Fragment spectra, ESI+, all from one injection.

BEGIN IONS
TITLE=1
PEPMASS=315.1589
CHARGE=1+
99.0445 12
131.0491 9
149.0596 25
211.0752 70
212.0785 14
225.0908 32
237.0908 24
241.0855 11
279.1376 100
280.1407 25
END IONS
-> The ion is C19H23O4+. Confidence 1.00. RT 143 s.
Peak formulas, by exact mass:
- 279.1376 C19H19O2+ loss of 2 H2O
- 241.0855 C15H13O3+ loss of C4H10O
- 237.0908 C16H13O2+ loss of C3H10O2
- 225.0908 C15H13O2+ loss of C4H10O2
- 211.0752 C14H11O2+
- 149.0596 C9H9O2+
- 131.0491 C9H7O+
- 99.0445 C5H7O2+

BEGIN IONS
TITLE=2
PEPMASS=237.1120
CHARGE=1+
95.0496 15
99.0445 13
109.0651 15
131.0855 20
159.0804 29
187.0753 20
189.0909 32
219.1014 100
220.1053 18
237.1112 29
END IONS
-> The ion is C13H17O4+. Confidence 0.99. RT 142 s.
Peak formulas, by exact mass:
- 237.1112 precursor
- 219.1014 C13H15O3+ loss of H2O
- 189.0909 C12H13O2+ loss of CH4O2
- 187.0753 C12H11O2+ loss of CH6O2
- 159.0804 C11H11O+ loss of C2H6O3
- 131.0855 C10H11+
- 109.0651 C7H9O+
- 99.0445 C5H7O2+
- 95.0496 C6H7O+

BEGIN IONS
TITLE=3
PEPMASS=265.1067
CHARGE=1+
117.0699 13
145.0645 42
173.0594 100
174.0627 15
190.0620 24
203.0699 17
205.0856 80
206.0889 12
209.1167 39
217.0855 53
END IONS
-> The ion is C14H17O5+. Confidence 1.00. RT 162 s.
Peak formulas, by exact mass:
- 217.0855 C13H13O3+ loss of CH4O2
- 209.1167 C12H17O3+ loss of C2O2
- 205.0856 C12H13O3+ loss of C2H4O2
- 203.0699 C12H11O3+ loss of C2H6O2
- 190.0620 C11H10O3+•
- 173.0594 C11H9O2+ loss of C3H8O3
- 145.0645 C10H9O+
- 117.0699 C9H9+

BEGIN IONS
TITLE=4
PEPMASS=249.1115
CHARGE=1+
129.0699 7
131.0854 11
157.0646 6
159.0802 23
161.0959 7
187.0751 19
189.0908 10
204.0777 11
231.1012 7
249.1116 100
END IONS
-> The ion is C14H17O4+. Confidence 1.00. RT 149 s.
Peak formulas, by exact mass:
- 249.1116 precursor
- 231.1012 C14H15O3+ loss of H2O
- 204.0777 C12H12O3+•
- 189.0908 C12H13O2+ loss of C2H4O2
- 187.0751 C12H11O2+ loss of C2H6O2
- 161.0959 C11H13O+ loss of C3H4O3
- 159.0802 C11H11O+ loss of C3H6O3
- 157.0646 C11H9O+ loss of C3H8O3
- 131.0854 C10H11+
- 129.0699 C10H9+

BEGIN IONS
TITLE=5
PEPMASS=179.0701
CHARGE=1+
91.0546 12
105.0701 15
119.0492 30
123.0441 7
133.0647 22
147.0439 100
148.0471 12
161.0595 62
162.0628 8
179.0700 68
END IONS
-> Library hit: Coniferyl aldehyde; C10H10O3; [M+H]+; COc1cc(C=CC=O)ccc1O. RT 164 s.
Peak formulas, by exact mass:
- 179.0700 precursor
- 161.0595 C10H9O2+ loss of H2O
- 147.0439 C9H7O2+ coumaroyl acylium
- 133.0647 C9H9O+ loss of CH2O2
- 123.0441 C7H7O2+ loss of C3H4O
- 119.0492 C8H7O+ loss of C2H4O2
- 105.0701 C8H9+ loss of C2H2O3
- 91.0546 C7H7+ benzyl/tropylium

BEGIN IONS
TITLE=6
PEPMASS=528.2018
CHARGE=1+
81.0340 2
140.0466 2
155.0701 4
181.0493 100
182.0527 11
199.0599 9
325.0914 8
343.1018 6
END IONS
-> Unassigned. RT 157 s.

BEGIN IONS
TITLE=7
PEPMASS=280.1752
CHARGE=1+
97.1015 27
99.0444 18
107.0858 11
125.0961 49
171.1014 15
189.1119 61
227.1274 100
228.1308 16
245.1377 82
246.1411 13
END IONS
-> C12H26NO6+; most likely C12H22O6 as [M+NH4]+. No structure assigned. Confidence 0.98. RT 161 s.
Peak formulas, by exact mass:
- 245.1377 C12H21O5+ loss of H2O + NH3
- 227.1274 C12H19O4+ loss of 2 H2O + NH3
- 189.1119 C9H17O4+ loss of C3H9NO2
- 171.1014 C9H15O3+
- 107.0858 C8H11+
- 99.0444 C5H7O2+
- 97.1015 C7H13+

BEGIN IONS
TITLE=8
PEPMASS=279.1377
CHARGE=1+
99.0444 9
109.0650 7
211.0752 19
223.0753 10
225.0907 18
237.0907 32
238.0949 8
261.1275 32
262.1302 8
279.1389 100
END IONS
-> The ion is C19H19O2+. Confidence 1.00. RT 150 s.
Peak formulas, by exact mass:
- 279.1389 precursor
- 261.1275 C19H17O+ loss of H2O
- 237.0907 C16H13O2+ loss of C3H6
- 225.0907 C15H13O2+ loss of C4H6
- 223.0753 C15H11O2+ loss of C4H8
- 211.0752 C14H11O2+ loss of C5H8
- 109.0650 C7H9O+
- 99.0444 C5H7O2+

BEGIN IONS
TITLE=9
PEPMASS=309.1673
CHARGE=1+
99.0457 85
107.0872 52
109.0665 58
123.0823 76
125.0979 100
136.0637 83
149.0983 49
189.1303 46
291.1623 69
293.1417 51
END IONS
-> Unknown. RT 140 s.

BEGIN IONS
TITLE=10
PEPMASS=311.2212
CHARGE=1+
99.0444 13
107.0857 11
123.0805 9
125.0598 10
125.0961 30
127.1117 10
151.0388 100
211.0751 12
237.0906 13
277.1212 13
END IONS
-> The ion is C18H31O4+. Confidence 0.99. RT 156 s.
Peak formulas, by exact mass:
- 151.0388 C8H7O3+
- 127.1117 C8H15O+
- 125.0598 C7H9O2+
- 107.0857 C8H11+
- 99.0444 C5H7O2+

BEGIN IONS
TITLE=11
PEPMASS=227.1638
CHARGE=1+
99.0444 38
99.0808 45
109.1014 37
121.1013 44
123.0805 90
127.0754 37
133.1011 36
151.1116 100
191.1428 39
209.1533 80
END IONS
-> Level 3: related to the [M+H]+ ion of 7-methylidene-10-oxo-4-propan-2-ylundec-5-enoic acid, C=C(C=CC(CCC(=O)O)C(C)C)CCC(C)=O, with -C2H2 (-26.0157 Da). 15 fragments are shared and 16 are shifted. So [M+H]+ of C13H22O3. The formula is firmer than the structure. RT 146 s.
Peak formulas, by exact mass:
- 209.1533 C13H21O2+ loss of H2O
- 191.1428 C13H19O+ loss of 2 H2O
- 151.1116 C10H15O+ loss of C3H8O2
- 127.0754 C7H11O2+
- 109.1014 C8H13+
- 99.0444 C5H7O2+

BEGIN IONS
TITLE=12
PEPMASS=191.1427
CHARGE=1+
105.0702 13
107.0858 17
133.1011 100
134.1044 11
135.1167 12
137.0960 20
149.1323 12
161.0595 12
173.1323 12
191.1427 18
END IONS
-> The ion is C13H19O+. Confidence 1.00. RT 163 s.
Peak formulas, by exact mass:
- 191.1427 precursor
- 173.1323 C13H17+ loss of H2O
- 149.1323 C11H17+ loss of C2H2O
- 137.0960 C9H13O+ loss of C4H6
- 135.1167 C10H15+ loss of C3H4O
- 107.0858 C8H11+ loss of C5H8O
- 105.0702 C8H9+ loss of C5H10O

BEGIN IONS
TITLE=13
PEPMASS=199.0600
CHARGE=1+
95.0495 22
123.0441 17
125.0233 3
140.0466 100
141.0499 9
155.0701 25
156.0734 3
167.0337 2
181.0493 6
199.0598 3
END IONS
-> Putatively Syringic acid (C9H10O5, [M+H]+): COc1cc(C(=O)O)cc(OC)c1O. RT 151 s.
Peak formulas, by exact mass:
- 199.0598 precursor
- 181.0493 C9H9O4+ loss of H2O
- 167.0337 C8H7O4+ loss of CH4O
- 155.0701 C8H11O3+ loss of CO2
- 140.0466 C7H8O3+•
- 125.0233 C6H5O3+ loss of C3H6O2
- 123.0441 C7H7O2+ loss of C2H4O3
- 95.0495 C6H7O+

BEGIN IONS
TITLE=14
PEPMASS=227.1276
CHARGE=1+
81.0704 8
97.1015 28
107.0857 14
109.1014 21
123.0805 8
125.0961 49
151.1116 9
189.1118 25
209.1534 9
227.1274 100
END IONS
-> The ion is C12H19O4+. May be an in-source fragment. Confidence 1.00. RT 159 s.
Peak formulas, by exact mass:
- 227.1274 precursor
- 189.1118 C9H17O4+ loss of C3H2
- 151.1116 C10H15O+ loss of C2H4O3
- 109.1014 C8H13+
- 107.0857 C8H11+
- 97.1015 C7H13+
- 81.0704 C6H9+

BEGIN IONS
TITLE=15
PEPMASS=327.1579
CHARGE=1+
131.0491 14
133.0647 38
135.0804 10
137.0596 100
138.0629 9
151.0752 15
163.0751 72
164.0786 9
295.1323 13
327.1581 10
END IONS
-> The ion is C20H23O4+. Confidence 1.00. RT 156 s.
Peak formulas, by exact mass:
- 327.1581 precursor
- 295.1323 C19H19O3+ loss of CH4O
- 163.0751 C10H11O2+
- 151.0752 C9H11O2+
- 137.0596 C8H9O2+
- 133.0647 C9H9O+
- 131.0491 C9H7O+

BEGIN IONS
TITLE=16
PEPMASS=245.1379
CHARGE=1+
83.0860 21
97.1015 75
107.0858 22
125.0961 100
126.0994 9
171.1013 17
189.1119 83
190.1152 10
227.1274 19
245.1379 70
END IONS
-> Level 3: related to the [M+H]+ ion of Azelaic acid, O=C(O)CCCCCCCC(=O)O, with +C3H4O (+56.0262 Da). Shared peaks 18, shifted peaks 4. So [M+H]+ of C12H20O5. The scaffold is a hypothesis. RT 153 s.
Peak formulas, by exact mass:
- 245.1379 precursor
- 227.1274 C12H19O4+ loss of H2O
- 189.1119 C9H17O4+ loss of C3H4O
- 171.1013 C9H15O3+ loss of C3H6O2
- 107.0858 C8H11+
- 97.1015 C7H13+
- 83.0860 C6H11+

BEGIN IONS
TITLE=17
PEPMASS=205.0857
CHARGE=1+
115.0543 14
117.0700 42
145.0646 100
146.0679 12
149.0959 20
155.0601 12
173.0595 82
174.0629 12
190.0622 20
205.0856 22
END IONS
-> Level 3: related to the [M+H-H2O]+ ion of Sinapyl alcohol, COc1cc(C=CCO)cc(OC)c1O, with +C (+12.0000 Da). (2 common, 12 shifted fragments) That gives C12H13O3+. The formula is firmer than the structure. RT 161 s.
Peak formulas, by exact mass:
- 205.0856 precursor
- 190.0622 C11H10O3+•
- 173.0595 C11H9O2+ loss of CH4O
- 145.0646 C10H9O+ loss of C2H4O2
- 117.0700 C9H9+ loss of C3H4O3
- 115.0543 C9H7+ loss of C3H6O3

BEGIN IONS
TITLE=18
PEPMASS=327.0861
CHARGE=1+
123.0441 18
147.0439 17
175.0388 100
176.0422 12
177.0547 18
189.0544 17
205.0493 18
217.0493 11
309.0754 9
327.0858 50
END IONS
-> The ion is C18H15O6+. Likely class: Flavonoids. Confidence 1.00. RT 140 s.
Peak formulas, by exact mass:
- 327.0858 precursor
- 309.0754 C18H13O5+ loss of H2O
- 217.0493 C12H9O4+
- 205.0493 C11H9O4+
- 189.0544 C11H9O3+
- 177.0547 C10H9O3+
- 175.0388 C10H7O3+
- 147.0439 C9H7O2+
- 123.0441 C7H7O2+

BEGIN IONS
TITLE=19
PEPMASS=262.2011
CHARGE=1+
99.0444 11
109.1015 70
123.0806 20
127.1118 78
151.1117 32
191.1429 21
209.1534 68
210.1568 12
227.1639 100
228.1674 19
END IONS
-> C13H28NO4+; most likely C13H24O4 as [M+NH4]+. No structure assigned. Confidence 0.99. RT 151 s.
Peak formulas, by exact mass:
- 227.1639 C13H23O3+ loss of H2O + NH3
- 209.1534 C13H21O2+ loss of 2 H2O + NH3
- 191.1429 C13H19O+ loss of H9NO3
- 151.1117 C10H15O+
- 127.1118 C8H15O+
- 109.1015 C8H13+
- 99.0444 C5H7O2+
Ranked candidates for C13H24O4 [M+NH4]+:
- CC(=O)CCC(O)C1(C)CCC(C(C)(C)O)O1: 0.11
- not listed: 0.89

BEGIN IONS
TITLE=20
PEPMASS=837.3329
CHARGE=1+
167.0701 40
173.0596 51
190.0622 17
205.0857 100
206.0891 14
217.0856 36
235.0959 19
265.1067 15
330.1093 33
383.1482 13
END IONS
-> The ion is C44H53O16+. Confidence 1.00. RT 163 s.
Peak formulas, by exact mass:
- 383.1482 C22H23O6+
- 330.1093 C18H18O6+•
- 265.1067 C14H17O5+
- 235.0959 C13H15O4+
- 217.0856 C13H13O3+
- 205.0857 C12H13O3+
- 190.0622 C11H10O3+•
- 173.0596 C11H9O2+
- 167.0701 C9H11O3+
Ranked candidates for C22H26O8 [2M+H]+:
- syringaresinol, COc1cc(C2OCC3C(c4cc(OC)c(O)c(OC)c4)OCC23)cc(OC)c1O: 0.30
- not listed: 0.70

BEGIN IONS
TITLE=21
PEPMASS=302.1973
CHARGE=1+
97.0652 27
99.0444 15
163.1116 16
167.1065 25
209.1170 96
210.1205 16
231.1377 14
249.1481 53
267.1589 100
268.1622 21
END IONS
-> C15H28NO5+; most likely C15H24O5 as [M+NH4]+. No structure assigned. Confidence 0.97. RT 167 s.
Peak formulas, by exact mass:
- 267.1589 C15H23O4+ loss of H2O + NH3
- 249.1481 C15H21O3+ loss of 2 H2O + NH3
- 231.1377 C15H19O2+ loss of H9NO3
- 209.1170 C12H17O3+ loss of C3H11NO2
- 167.1065 C10H15O2+
- 163.1116 C11H15O+
- 99.0444 C5H7O2+
- 97.0652 C6H9O+

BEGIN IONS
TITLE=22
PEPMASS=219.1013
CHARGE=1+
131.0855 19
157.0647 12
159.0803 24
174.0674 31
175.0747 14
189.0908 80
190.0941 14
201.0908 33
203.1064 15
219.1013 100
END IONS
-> The ion is C13H15O3+. Confidence 1.00. RT 160 s.
Peak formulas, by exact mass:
- 219.1013 precursor
- 201.0908 C13H13O2+ loss of H2O
- 189.0908 C12H13O2+ loss of CH2O
- 175.0747 C11H11O2+ loss of C2H4O
- 174.0674 C11H10O2+•
- 159.0803 C11H11O+ loss of C2H4O2
- 157.0647 C11H9O+ loss of C2H6O2
- 131.0855 C10H11+ loss of C3H4O3

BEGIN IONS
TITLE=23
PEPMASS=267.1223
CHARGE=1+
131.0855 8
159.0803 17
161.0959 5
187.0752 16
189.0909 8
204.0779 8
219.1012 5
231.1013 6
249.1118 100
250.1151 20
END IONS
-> C14H19O5+; most likely C14H18O5 as [M+H]+. No structure assigned. Confidence 0.95. RT 141 s.
Peak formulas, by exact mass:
- 249.1118 C14H17O4+ loss of H2O
- 231.1013 C14H15O3+ loss of 2 H2O
- 219.1012 C13H15O3+ loss of CH4O2
- 189.0909 C12H13O2+ loss of C2H6O3
- 187.0752 C12H11O2+ loss of C2H8O3
- 161.0959 C11H13O+
- 159.0803 C11H11O+
- 131.0855 C10H11+

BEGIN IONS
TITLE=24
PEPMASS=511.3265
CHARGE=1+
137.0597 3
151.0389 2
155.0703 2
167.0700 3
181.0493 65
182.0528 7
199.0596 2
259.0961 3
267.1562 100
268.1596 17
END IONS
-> The ion is C26H48NaO8+. Confidence 0.98. RT 155 s.
Peak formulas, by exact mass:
- 267.1562 C13H24NaO4+
- 181.0493 C9H9O4+

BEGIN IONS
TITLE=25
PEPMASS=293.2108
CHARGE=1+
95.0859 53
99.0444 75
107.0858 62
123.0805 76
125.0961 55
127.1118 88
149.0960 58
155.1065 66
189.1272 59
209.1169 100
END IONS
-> The ion is C18H29O3+. Confidence 1.00. RT 150 s.
Peak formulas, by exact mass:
- 209.1169 C12H17O3+ loss of C6H12
- 189.1272 C13H17O+
- 155.1065 C9H15O2+
- 127.1118 C8H15O+
- 107.0858 C8H11+
- 99.0444 C5H7O2+
- 95.0859 C7H11+

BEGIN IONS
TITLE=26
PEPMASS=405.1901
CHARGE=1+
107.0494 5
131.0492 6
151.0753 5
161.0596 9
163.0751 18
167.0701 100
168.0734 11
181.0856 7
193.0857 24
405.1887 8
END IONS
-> The ion is C22H29O7+. Confidence 1.00. RT 159 s.
Peak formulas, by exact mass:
- 405.1887 precursor
- 193.0857 C11H13O3+
- 181.0856 C10H13O3+
- 167.0701 C9H11O3+
- 163.0751 C10H11O2+
- 161.0596 C10H9O2+
- 151.0753 C9H11O2+
- 131.0492 C9H7O+
- 107.0494 C7H7O+

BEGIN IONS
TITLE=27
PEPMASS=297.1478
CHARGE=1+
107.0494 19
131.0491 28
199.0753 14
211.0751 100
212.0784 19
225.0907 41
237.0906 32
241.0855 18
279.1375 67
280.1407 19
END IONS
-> The ion is C19H21O3+. Confidence 1.00. RT 142 s.
Peak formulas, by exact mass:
- 279.1375 C19H19O2+ loss of H2O
- 241.0855 C15H13O3+ loss of C4H8
- 237.0906 C16H13O2+ loss of C3H8O
- 225.0907 C15H13O2+ loss of C4H8O
- 211.0751 C14H11O2+ loss of C5H10O
- 199.0753 C13H11O2+ loss of C6H10O
- 131.0491 C9H7O+
- 107.0494 C7H7O+

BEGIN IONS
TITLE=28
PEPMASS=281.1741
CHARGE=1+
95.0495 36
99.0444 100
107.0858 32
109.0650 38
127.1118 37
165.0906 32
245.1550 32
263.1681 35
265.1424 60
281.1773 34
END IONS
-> The ion is C16H25O4+. Confidence 0.99. RT 156 s.
Peak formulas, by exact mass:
- 281.1773 precursor
- 265.1424 C15H21O4+ loss of CH4
- 245.1550 C16H21O2+ loss of 2 H2O
- 165.0906 C10H13O2+
- 127.1118 C8H15O+
- 109.0650 C7H9O+
- 107.0858 C8H11+
- 99.0444 C5H7O2+
- 95.0495 C6H7O+

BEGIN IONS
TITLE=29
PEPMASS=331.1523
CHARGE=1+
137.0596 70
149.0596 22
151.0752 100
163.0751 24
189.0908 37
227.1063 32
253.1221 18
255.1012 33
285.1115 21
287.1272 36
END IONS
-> C19H23O5+; most likely C19H22O5 as [M+H]+. No structure assigned. Confidence 0.97. RT 149 s.
Peak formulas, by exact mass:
- 287.1272 C17H19O4+ loss of C2H4O
- 285.1115 C17H17O4+ loss of C2H6O
- 255.1012 C16H15O3+ loss of C3H8O2
- 253.1221 C17H17O2+ loss of C2H6O3
- 227.1063 C15H15O2+
- 189.0908 C12H13O2+
- 163.0751 C10H11O2+
- 151.0752 C9H11O2+
- 149.0596 C9H9O2+
- 137.0596 C8H9O2+

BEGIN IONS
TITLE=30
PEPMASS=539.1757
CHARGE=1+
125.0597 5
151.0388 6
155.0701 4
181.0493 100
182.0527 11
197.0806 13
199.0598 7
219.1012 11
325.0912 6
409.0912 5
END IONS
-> C25H31O13+; most likely C25H30O13 as [M+H]+. No structure assigned. Likely class: Tannins. Confidence 0.99. RT 154 s.
Peak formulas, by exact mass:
- 409.0912 C22H17O8+
- 325.0912 C15H17O8+
- 219.1012 C13H15O3+
- 199.0598 C9H11O5+
- 197.0806 C10H13O4+
- 181.0493 C9H9O4+
- 155.0701 C8H11O3+
- 151.0388 C8H7O3+
- 125.0597 C7H9O2+
Ranked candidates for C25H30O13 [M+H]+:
- COc1cc(C(=O)CCO)ccc1OC1OC(COC(=O)c2cc(OC)c(O)c(OC)c2)C(O)C(O)C1O (in silico): 0.09
- COc1cc(C(=O)CCOC2OC(COC(=O)c3cc(OC)c(O)c(OC)c3)C(O)C(O)C2O)ccc1O (in silico): 0.03
- not listed: 0.88

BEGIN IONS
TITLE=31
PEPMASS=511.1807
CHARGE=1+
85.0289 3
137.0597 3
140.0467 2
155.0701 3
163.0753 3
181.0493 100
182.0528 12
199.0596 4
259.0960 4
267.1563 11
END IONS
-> The ion is C24H31O12+. Likely class: Tannins. Confidence 0.96. RT 157 s.
Peak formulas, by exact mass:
- 181.0493 C9H9O4+

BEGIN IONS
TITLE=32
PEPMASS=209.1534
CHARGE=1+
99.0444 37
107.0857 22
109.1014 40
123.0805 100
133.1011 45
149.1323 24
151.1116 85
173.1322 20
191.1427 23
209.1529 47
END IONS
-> The ion is C13H21O2+. Confidence 1.00. RT 154 s.
Peak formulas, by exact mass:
- 209.1529 precursor
- 191.1427 C13H19O+ loss of H2O
- 173.1322 C13H17+ loss of 2 H2O
- 151.1116 C10H15O+ loss of C3H6O
- 149.1323 C11H17+ loss of C2H4O2
- 109.1014 C8H13+
- 107.0857 C8H11+
- 99.0444 C5H7O2+

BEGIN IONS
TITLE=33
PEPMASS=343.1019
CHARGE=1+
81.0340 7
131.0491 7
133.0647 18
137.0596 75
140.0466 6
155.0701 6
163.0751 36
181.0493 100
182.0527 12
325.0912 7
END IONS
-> The ion is C15H19O9+. Confidence 0.97. RT 158 s.
Peak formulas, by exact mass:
- 325.0912 C15H17O8+ loss of H2O
- 181.0493 C9H9O4+
- 163.0751 C10H11O2+
- 155.0701 C8H11O3+
- 137.0596 C8H9O2+
- 133.0647 C9H9O+
- 131.0491 C9H7O+
- 81.0340 C5H5O+
Ranked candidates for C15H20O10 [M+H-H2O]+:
- COc1cc(C(=O)OCC2OC(O)C(O)C(O)C2O)cc(OC)c1O: 0.30
- Benzoic acid + 1O, 2MeO, O-Hex, COc1cc(C(=O)OC2OC(CO)C(O)C(O)C2O)cc(OC)c1O: 0.06
- not listed: 0.64

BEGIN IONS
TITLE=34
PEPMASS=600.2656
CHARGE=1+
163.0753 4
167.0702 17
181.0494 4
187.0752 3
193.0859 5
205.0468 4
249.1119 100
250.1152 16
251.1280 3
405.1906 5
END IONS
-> Level 3: C28H38O13 | [M+NH4]+ | Lyoniresinol 9'-glucoside or isomer | COc1cc(C2c3c(cc(OC)c(O)c3OC)CC(CO)C2COC2OC(CO)C(O)C(O)C2O)cc(OC)c1O Could also be COc1cc(C2c3cc(OC)c(OC4OC(CO)C(O)C(O)C4O)c(OC)c3CC(CO)C2CO)cc(OC)c1O. Compound class: Lignans, neolignans and related compounds / Lignan glycosides. RT 146 s.
Peak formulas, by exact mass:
- 251.1280 C14H19O4+
- 249.1119 C14H17O4+
- 187.0752 C12H11O2+
- 167.0702 C9H11O3+

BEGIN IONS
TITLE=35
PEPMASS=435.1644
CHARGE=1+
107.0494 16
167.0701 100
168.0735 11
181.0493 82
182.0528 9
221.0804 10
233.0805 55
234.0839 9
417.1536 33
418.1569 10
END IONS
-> C22H27O9+; most likely C22H26O9 as [M+H]+. No structure assigned. Likely class: Furanoid lignans. Confidence 0.99. RT 149 s.
Peak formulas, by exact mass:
- 417.1536 C22H25O8+ loss of H2O
- 233.0805 C13H13O4+
- 221.0804 C12H13O4+
- 181.0493 C9H9O4+
- 167.0701 C9H11O3+
- 107.0494 C7H7O+
Ranked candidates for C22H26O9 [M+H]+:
- Ciwujiatone, COc1cc(C(=O)C2COC(c3cc(OC)c(O)c(OC)c3)C2CO)cc(OC)c1O: 0.45
- COc1cc(C2OCC3C2COC3(O)c2cc(OC)c(O)c(OC)c2)cc(OC)c1O (in silico): 0.03
- not listed: 0.52

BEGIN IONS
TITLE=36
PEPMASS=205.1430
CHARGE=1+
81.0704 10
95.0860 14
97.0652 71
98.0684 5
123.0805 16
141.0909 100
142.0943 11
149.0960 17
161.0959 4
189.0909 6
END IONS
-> C10H21O4+; most likely C10H20O4 as [M+H]+. No structure assigned. Confidence 0.96. RT 143 s.
Peak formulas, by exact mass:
- 141.0909 C8H13O2+ loss of C2H8O2
- 97.0652 C6H9O+
- 95.0860 C7H11+
- 81.0704 C6H9+

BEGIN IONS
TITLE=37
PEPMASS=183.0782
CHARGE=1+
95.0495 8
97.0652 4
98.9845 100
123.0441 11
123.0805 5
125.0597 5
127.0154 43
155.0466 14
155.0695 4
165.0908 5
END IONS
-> Triethyl phosphate, CCOP(=O)(OCC)OCC; C6H15O4P, [M+H]+. No standard was run. Confidence 0.94. RT 167 s.
Peak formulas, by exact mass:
- 155.0466 C4H12O4P+ loss of C2H4
- 127.0154 C2H8O4P+ loss of C4H8
- 98.9845 H4O4P+ loss of C6H12
- 97.0652 C6H9O+ loss of H7O3P
- 95.0495 C6H7O+ loss of H9O3P
Ranked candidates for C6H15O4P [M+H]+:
- Triethyl phosphate, CCOP(=O)(OCC)OCC: 0.94
- not listed: 0.06

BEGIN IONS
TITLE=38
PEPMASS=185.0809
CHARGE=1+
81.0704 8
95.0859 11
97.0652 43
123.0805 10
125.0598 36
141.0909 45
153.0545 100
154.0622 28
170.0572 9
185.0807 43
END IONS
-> C9H13O4+; most likely C9H12O4 as [M+H]+. No structure assigned. Likely class: Phenols. Confidence 0.98. RT 142 s.
Peak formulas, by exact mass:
- 185.0807 precursor
- 154.0622 C8H10O3+•
- 153.0545 C8H9O3+ loss of CH4O
- 141.0909 C8H13O2+ loss of CO2
- 125.0598 C7H9O2+ loss of C2H4O2
- 97.0652 C6H9O+ loss of C3H4O3
- 95.0859 C7H11+ loss of C2H2O4
- 81.0704 C6H9+

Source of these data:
Listed for the study as a whole: Homo sapiens, environmental samples
MS platform: Orbitrap (Q-Exactive)
Preparation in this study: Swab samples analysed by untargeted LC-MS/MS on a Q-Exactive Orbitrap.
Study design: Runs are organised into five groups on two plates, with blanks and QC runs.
Material: swab
